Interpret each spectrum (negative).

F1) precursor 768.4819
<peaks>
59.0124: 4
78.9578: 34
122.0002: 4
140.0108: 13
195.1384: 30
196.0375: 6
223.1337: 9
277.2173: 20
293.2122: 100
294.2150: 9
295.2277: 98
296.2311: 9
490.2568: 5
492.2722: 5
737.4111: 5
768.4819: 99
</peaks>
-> Likely formula C41H72NO10P ([M-H]-, ion C41H71NO10P-). Likely class: Glycerophospholipids. Estimated probability 0.99. Collision energy 27.5.
Peak formulas, by exact mass: 768.4819 = C41H71NO10P- precursor; 490.2568 = C23H41NO8P-; 295.2277 = C18H31O3-; 293.2122 = C18H29O3-; 277.2173 = C18H29O2-; 223.1337 = C13H19O3-; 196.0375 = C5H11NO5P-; 195.1384 = C12H19O2-; 140.0108 = C6H4O4-•
Ranked candidates for C41H72NO10P [M-H]-: CCCCCC1OC1CC=CCCCCCCCC(=O)OC(COC(=O)CCCCCCCCc1oc(CCC)c(C)c1C)COP(=O)(O)OCCN (0.12); CCCCCC1OC1CC=CCCCCCCCC(=O)OCC(COP(=O)(O)OCCN)OC(=O)CCCCCCCCc1oc(CCC)c(C)c1C (0.08); something else (0.80)

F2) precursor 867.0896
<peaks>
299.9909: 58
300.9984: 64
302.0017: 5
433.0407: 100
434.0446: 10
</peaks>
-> The ion is C38H27O24-. Estimated probability 0.98. Collision energy 27.5.
Peak formulas, by exact mass: 433.0407 = C19H13O12-

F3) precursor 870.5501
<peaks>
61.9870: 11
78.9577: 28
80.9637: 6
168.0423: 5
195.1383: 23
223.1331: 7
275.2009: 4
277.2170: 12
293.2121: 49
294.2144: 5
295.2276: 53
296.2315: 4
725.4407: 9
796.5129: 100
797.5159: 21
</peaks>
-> The ion is C46H81NO12P-. Likely class: Glycerophospholipids. Estimated probability 0.93. Collision energy 27.5.
Peak formulas, by exact mass: 796.5129 = C43H75NO10P-; 725.4407 = C39H66O10P-; 295.2276 = C18H31O3-; 293.2121 = C18H29O3-; 277.2170 = C18H29O2-; 195.1383 = C12H19O2-; 168.0423 = C4H11NO4P-

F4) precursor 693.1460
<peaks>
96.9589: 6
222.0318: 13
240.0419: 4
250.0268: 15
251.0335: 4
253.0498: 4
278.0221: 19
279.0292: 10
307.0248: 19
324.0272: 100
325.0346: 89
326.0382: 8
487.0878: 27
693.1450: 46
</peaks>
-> Likely formula C34H30O16 ([M-H]-, ion C34H29O16-). Estimated probability 0.97. Collision energy 27.5.
Peak formulas, by exact mass: 693.1450 = C34H29O16- precursor; 487.0878 = C23H19O12-

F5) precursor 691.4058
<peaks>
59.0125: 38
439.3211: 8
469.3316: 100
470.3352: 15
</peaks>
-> No annotation. Collision energy 27.5.

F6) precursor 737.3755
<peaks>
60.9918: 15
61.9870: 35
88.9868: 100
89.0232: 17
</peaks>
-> No annotation. Collision energy 27.5.

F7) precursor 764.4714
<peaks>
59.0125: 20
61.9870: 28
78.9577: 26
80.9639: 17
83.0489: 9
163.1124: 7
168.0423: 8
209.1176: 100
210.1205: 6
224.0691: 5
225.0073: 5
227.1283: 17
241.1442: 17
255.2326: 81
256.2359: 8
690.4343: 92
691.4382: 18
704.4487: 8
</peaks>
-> The ion is C38H71NO12P-. Likely class: Glycerophospholipids. Estimated probability 0.90. Collision energy 27.5.
Peak formulas, by exact mass: 690.4343 = C35H65NO10P-; 255.2326 = C16H31O2-; 241.1442 = C13H21O4-; 227.1283 = C12H19O4-; 224.0691 = C7H15NO5P-; 209.1176 = C12H17O3-; 163.1124 = C11H15O-

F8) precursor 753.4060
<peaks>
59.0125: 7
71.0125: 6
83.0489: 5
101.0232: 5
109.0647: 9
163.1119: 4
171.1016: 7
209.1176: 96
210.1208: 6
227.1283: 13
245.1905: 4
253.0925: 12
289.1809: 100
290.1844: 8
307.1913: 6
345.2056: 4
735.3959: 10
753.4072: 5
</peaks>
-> Best formula C39H53F3N8O4 as [M-H]-; not identified further. Collision energy 27.5.
Peak formulas, by exact mass: 753.4072 = C39H52F3N8O4- precursor; 735.3959 = C39H50F3N8O3-; 307.1913 = C18H27O4-; 253.0925 = C8H12F3N4O2-

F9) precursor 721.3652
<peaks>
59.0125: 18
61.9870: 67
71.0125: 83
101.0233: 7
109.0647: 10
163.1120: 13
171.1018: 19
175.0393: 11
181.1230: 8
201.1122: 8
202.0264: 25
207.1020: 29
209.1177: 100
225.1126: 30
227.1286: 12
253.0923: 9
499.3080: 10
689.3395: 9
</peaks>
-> No confident match or formula. Collision energy 27.5.

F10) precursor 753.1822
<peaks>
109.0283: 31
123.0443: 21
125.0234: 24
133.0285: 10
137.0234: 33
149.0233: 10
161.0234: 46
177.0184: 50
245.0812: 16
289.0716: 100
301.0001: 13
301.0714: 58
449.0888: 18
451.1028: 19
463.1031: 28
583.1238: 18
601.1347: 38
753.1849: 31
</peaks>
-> The ion is C40H33O15-. Likely class: Flavonoids. Estimated probability 0.98. Collision energy 27.5.
Peak formulas, by exact mass: 753.1849 = C40H33O15- precursor; 601.1347 = C32H25O12-; 583.1238 = C32H23O11-; 463.1031 = C25H19O9-; 451.1028 = C24H19O9-; 449.0888 = C24H17O9-; 301.0714 = C16H13O6-; 289.0716 = C15H13O6-; 245.0812 = C14H13O4-; 123.0443 = C7H7O2-

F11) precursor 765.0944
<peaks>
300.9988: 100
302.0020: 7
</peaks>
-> Likely formula C35H26O20 ([M-H]-, ion C35H25O20-). Likely class: Tannins. Estimated probability 0.94. Collision energy 27.5.

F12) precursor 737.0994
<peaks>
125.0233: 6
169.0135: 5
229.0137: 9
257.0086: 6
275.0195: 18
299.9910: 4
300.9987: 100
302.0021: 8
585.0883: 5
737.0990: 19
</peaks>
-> Likely formula C34H26O19 ([M-H]-, ion C34H25O19-). Likely class: Tannins. Estimated probability 0.98. Collision energy 27.5.
Peak formulas, by exact mass: 737.0990 = C34H25O19- precursor; 585.0883 = C27H21O15-; 275.0195 = C13H7O7-; 169.0135 = C7H5O5-

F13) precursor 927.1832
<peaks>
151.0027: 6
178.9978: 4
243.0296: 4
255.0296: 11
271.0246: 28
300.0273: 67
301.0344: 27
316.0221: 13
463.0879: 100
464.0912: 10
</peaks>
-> The ion is C42H39O24-. Likely class: Flavonoids. Estimated probability 1.00. Collision energy 27.5.
Peak formulas, by exact mass: 463.0879 = C21H19O12-; 316.0221 = C15H8O8-•; 300.0273 = C15H8O7-•; 243.0296 = C13H7O5-

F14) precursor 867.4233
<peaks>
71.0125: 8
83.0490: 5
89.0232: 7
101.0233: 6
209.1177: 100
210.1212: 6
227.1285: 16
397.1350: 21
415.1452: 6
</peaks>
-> Unknown. Collision energy 27.5.

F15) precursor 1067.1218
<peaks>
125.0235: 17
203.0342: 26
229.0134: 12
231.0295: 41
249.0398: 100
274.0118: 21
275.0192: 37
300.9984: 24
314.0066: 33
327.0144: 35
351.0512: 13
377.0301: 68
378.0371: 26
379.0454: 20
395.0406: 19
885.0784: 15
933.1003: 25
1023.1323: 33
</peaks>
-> Likely formula C46H36O30 ([M-H]-, ion C46H35O30-). Likely class: Tannins. Estimated probability 0.94. Collision energy 27.5.
Peak formulas, by exact mass: 1023.1323 = C45H35O28-; 933.1003 = C42H29O25-; 885.0784 = C41H25O23-; 395.0406 = C20H11O9-; 379.0454 = C20H11O8-; 351.0512 = C19H11O7-; 275.0192 = C13H7O7-; 249.0398 = C12H9O6-; 231.0295 = C12H7O5-; 203.0342 = C11H7O4-
Ranked candidates for C46H36O30 [M-H]-: O=C1OCC2OC(=O)c3cc(O)c(O)c(O)c3-c3c(O)c(O)c(O)c4c3C(=O)OC(C2OC(=O)c2cc(O)c(O)c(O)c2-c2c1cc(O)c(O)c2O)C1OC(=O)c2c-4c(O)c(O)c(O)c2C1C(O)C(O)C(O)C(O)CO (0.12); O=C(OC1COC(=O)c2cc(O)c(O)c(O)c2-c2c(cc(O)c(O)c2O)C(=O)OC1C1OC(=O)c2cc(O)c(O)c(O)c2-c2c(O)c(O)c(O)c3c2C(=O)OC1C3C1(O)OCC(O)C(O)C1O)c1cc(O)c(O)c(O)c1 (0.04); something else (0.84)

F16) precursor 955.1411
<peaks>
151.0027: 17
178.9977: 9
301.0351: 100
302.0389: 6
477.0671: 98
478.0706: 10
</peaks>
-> The ion is C42H35O26-. Likely class: Flavonoids. Estimated probability 1.00. Collision energy 27.5.
Peak formulas, by exact mass: 477.0671 = C21H17O13-; 301.0351 = C15H9O7-

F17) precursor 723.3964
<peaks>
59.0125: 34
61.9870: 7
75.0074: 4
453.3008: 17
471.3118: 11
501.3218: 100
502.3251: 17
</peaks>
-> Likely formula C36H56O11 ([M+CH3COO]-, ion C38H59O13-). Estimated probability 0.93. Collision energy 27.5.
Peak formulas, by exact mass: 501.3218 = C30H45O6-; 471.3118 = C29H43O5-; 453.3008 = C29H41O4-

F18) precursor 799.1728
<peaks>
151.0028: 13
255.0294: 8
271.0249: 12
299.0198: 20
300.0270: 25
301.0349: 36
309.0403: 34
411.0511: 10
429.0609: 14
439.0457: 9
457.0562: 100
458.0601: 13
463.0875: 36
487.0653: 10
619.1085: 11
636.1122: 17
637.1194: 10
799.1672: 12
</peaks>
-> Likely formula C37H36O20 ([M-H]-, ion C37H35O20-). Likely class: Flavonoids. Estimated probability 0.90. Collision energy 27.5.
Peak formulas, by exact mass: 799.1672 = C37H35O20- precursor; 637.1194 = C31H25O15-; 636.1122 = C31H24O15-•; 619.1085 = C31H23O14-; 463.0875 = C21H19O12-; 457.0562 = C25H13O9-; 429.0609 = C24H13O8-; 309.0403 = C17H9O6-; 301.0349 = C15H9O7-; 300.0270 = C15H8O7-•

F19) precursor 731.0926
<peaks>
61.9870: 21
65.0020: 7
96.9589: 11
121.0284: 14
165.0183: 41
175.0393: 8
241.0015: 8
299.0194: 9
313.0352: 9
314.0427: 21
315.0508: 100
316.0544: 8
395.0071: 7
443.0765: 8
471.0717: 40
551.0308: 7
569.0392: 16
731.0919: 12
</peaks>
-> The ion is C32H27O18S-. Estimated probability 0.92. Collision energy 27.5.
Peak formulas, by exact mass: 731.0919 = C32H27O18S- precursor; 569.0392 = C26H17O13S-; 471.0717 = C26H15O9-; 395.0071 = C16H11O10S-; 315.0508 = C16H11O7-; 314.0427 = C16H10O7-•; 313.0352 = C16H9O7-; 175.0393 = C10H7O3-

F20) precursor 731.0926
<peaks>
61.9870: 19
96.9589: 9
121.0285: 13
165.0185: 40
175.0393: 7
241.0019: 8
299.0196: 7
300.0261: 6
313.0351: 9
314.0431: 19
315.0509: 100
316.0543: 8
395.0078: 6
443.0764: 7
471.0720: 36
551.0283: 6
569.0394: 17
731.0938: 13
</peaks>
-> The ion is C32H27O18S-. Estimated probability 0.92. Collision energy 27.5.
Peak formulas, by exact mass: 731.0938 = C32H27O18S- precursor; 569.0394 = C26H17O13S-; 551.0283 = C26H15O12S-; 471.0720 = C26H15O9-; 395.0078 = C16H11O10S-; 315.0509 = C16H11O7-; 314.0431 = C16H10O7-•; 313.0351 = C16H9O7-; 241.0019 = C6H9O8S-; 175.0393 = C10H7O3-

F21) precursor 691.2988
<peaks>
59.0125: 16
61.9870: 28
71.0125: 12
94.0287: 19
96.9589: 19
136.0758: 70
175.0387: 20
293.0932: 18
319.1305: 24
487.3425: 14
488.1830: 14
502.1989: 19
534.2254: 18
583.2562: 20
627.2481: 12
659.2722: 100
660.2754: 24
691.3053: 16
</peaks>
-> The ion is C36H43N4O10-. Estimated probability 0.91. Collision energy 27.5.
Peak formulas, by exact mass: 691.3053 = C36H43N4O10- precursor; 659.2722 = C35H39N4O9-; 534.2254 = C29H32N3O7-; 502.1989 = C28H28N3O6-; 488.1830 = C27H26N3O6-; 319.1305 = C16H19N2O5-; 293.0932 = C17H13N2O3-; 175.0387 = C8H5N3O2-•; 136.0758 = C6H8N4-•

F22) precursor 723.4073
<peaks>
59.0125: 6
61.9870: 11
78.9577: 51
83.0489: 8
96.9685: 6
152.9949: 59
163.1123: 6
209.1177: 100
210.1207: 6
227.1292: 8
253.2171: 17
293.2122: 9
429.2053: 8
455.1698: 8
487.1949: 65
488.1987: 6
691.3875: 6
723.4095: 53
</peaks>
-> The ion is C35H64O13P-. Likely class: Glycerophospholipids. Estimated probability 0.97. Collision energy 27.5.
Peak formulas, by exact mass: 723.4095 = C35H64O13P- precursor; 487.1949 = C19H36O12P-; 455.1698 = C18H32O11P-; 429.2053 = C21H34O7P-; 293.2122 = C18H29O3-; 253.2171 = C16H29O2-; 227.1292 = C12H19O4-; 209.1177 = C12H17O3-; 163.1123 = C11H15O-

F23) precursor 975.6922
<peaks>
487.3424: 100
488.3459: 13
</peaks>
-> The ion is C60H95O10-. Estimated probability 0.97. Collision energy 27.5.
Peak formulas, by exact mass: 487.3424 = C30H47O5-

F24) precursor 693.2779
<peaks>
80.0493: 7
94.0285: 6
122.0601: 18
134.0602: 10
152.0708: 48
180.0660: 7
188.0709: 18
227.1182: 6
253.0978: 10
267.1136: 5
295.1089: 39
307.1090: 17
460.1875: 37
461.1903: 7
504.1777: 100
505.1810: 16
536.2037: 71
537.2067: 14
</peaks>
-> Likely formula C35H42N4O11 ([M-H]-, ion C35H41N4O11-). Likely class: Tetrapyrroles and derivatives. Estimated probability 0.94. Collision energy 27.5.
Peak formulas, by exact mass: 536.2037 = C28H30N3O8-; 504.1777 = C27H26N3O7-; 460.1875 = C26H26N3O5-; 307.1090 = C18H15N2O3-; 295.1089 = C17H15N2O3-; 267.1136 = C16H15N2O2-; 253.0978 = C15H13N2O2-; 227.1182 = C14H15N2O-; 180.0660 = C9H10NO3-; 152.0708 = C6H8N4O-•; 122.0601 = C5H6N4-•
Ranked candidates for C35H42N4O11 [M-H]-: COC(=O)C1C(=O)c2c([nH]c(Cc3[nH]c(C=O)c(C)c3CCO)c2C)C1c1[nH]c(C(O)C2NC(=O)C(C(O)CO)=C2C)c(C)c1CCC(=O)O (in silico) (0.11); something else (0.89)

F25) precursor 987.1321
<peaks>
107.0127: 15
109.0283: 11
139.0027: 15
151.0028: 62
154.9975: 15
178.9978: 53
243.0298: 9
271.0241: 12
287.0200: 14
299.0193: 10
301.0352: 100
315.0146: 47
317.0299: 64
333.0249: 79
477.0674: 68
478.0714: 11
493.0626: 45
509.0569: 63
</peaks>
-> The ion is C42H35O28-. Estimated probability 0.96. Collision energy 27.5.
Peak formulas, by exact mass: 509.0569 = C21H17O15-; 493.0626 = C21H17O14-; 477.0674 = C21H17O13-; 333.0249 = C15H9O9-; 317.0299 = C15H9O8-; 301.0352 = C15H9O7-; 243.0298 = C13H7O5-

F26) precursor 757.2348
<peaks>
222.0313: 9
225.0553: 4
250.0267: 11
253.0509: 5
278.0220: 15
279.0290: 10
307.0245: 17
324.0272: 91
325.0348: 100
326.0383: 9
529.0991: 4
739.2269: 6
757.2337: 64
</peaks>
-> Ion C37H32F3N8O7-; neutral C37H33F3N8O7, RDBE 24; structure open. Collision energy 27.5.
Peak formulas, by exact mass: 757.2337 = C37H32F3N8O7- precursor; 739.2269 = C37H30F3N8O6-

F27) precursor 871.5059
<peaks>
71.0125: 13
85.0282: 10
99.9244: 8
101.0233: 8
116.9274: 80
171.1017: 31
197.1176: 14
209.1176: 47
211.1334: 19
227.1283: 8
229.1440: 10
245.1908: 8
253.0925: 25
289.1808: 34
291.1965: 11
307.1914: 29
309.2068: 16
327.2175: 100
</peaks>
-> The ion is C45H75O16-. Estimated probability 0.93. Collision energy 27.5.
Peak formulas, by exact mass: 327.2175 = C18H31O5-; 309.2068 = C18H29O4-; 307.1914 = C18H27O4-; 291.1965 = C18H27O3-; 289.1808 = C18H25O3-; 253.0925 = C9H17O8-; 245.1908 = C17H25O-; 229.1440 = C12H21O4-; 227.1283 = C12H19O4-; 211.1334 = C12H19O3-; 209.1176 = C12H17O3-; 197.1176 = C11H17O3-

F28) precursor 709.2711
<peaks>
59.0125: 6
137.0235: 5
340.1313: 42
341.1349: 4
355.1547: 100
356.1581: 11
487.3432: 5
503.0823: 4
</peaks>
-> The ion is C34H45O16-. Estimated probability 0.97. Collision energy 27.5.
Peak formulas, by exact mass: 355.1547 = C21H23O5-; 340.1313 = C20H20O5-•

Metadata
Organism listed for the study: Carya illinoinensis
Acquired on: Q Exactive
Title: Reference metabolome of Carya illinoinensis, several tissues, redundant spectra removed
